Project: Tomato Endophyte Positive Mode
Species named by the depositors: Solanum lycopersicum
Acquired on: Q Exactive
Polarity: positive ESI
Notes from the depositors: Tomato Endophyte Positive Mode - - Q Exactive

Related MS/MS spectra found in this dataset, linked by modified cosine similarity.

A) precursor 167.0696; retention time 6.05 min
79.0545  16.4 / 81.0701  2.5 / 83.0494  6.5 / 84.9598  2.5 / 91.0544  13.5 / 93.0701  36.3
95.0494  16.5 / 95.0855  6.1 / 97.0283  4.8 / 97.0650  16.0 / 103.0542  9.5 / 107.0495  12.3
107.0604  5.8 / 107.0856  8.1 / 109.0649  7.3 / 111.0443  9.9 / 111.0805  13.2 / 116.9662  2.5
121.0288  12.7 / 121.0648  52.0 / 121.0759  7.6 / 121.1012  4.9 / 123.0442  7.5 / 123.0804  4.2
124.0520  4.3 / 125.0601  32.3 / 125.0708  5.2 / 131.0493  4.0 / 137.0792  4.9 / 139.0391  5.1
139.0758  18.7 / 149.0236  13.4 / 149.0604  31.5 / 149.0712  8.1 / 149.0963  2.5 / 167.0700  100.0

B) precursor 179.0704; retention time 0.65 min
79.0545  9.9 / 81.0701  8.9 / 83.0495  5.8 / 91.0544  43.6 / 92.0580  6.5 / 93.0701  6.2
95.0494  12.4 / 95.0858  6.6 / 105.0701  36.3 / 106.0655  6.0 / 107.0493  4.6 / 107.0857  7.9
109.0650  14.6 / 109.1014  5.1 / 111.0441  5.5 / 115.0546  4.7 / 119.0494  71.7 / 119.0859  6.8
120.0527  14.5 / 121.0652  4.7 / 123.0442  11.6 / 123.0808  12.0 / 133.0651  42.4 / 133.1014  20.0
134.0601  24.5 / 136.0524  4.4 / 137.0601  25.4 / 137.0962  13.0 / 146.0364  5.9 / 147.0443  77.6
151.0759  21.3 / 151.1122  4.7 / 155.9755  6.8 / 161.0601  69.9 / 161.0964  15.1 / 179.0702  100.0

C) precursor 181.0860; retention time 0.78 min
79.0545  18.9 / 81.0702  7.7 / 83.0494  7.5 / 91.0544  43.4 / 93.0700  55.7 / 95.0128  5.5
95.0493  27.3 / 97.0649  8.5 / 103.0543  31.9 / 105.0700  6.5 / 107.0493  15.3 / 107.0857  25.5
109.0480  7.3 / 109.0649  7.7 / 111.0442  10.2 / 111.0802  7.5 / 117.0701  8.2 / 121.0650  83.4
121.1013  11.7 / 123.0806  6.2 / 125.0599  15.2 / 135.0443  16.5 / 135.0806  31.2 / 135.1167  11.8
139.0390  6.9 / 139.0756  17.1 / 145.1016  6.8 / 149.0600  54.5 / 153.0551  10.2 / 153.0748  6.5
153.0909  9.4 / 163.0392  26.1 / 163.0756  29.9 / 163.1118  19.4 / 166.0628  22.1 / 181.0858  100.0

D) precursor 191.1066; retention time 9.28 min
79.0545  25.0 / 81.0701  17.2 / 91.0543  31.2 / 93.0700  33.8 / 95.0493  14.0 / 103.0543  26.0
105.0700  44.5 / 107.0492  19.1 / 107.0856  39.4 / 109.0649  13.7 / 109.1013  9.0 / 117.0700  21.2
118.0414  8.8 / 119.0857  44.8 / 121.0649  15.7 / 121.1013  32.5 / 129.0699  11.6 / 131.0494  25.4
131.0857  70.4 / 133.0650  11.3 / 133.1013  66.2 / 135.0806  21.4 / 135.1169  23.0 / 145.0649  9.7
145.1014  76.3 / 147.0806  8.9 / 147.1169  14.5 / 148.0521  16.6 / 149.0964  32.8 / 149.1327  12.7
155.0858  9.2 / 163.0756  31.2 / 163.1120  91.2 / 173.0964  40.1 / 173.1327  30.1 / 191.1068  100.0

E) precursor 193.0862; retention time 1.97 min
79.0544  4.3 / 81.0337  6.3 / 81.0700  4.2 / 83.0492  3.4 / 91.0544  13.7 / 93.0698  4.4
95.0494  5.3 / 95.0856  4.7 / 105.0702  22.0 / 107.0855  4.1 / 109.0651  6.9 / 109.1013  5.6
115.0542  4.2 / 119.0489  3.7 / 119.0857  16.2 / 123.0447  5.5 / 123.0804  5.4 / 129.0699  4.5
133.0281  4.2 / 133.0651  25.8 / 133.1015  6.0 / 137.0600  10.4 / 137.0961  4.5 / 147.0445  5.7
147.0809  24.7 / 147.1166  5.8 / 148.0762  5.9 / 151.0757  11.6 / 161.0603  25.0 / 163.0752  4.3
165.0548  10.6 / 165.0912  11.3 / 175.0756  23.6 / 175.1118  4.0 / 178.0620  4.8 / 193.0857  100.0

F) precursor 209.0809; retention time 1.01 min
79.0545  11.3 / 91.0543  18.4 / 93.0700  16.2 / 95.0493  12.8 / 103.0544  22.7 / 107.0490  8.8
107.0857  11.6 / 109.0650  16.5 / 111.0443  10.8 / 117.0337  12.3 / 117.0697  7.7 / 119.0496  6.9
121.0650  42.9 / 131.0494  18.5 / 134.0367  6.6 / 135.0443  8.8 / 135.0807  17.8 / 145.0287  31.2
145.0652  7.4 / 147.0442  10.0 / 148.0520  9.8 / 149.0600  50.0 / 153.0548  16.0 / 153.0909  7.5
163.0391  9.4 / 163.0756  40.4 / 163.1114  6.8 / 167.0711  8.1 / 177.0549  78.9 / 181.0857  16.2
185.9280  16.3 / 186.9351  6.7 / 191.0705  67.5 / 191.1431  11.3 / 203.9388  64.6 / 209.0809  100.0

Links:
E vs B: delta m/z 14.0157, +CH2
E vs C: delta m/z 12.0002, +C
E vs D: delta m/z 1.9795, +O -CH2
F vs E: delta m/z 15.9947, +O
C vs A: delta m/z 14.0164, +CH2

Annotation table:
B: C10H10O3, [M+H]+: Coniferyl aldehyde or an isomer (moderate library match). COc1cc(C=CC=O)ccc1O. Belongs to Benzenoids / Phenols.
E: Best ion formula, uncertain: C11H13O3+. Another ion of the same compound would help confirm this.
C: Ion formula C10H13O3+; adduct and structure open.
D: Fragment formulas: 163.1120 C11H15O+, 145.1014 C11H13+, 133.1013 C10H13+, 131.0857 C10H11+. Ion formula C12H15O2+; adduct and structure open. (p = 1.00)
F: Ion formula C11H13O4+; adduct and structure open.
A: Likely formula C9H10O3 ([M+H]+, ion C9H11O3+).
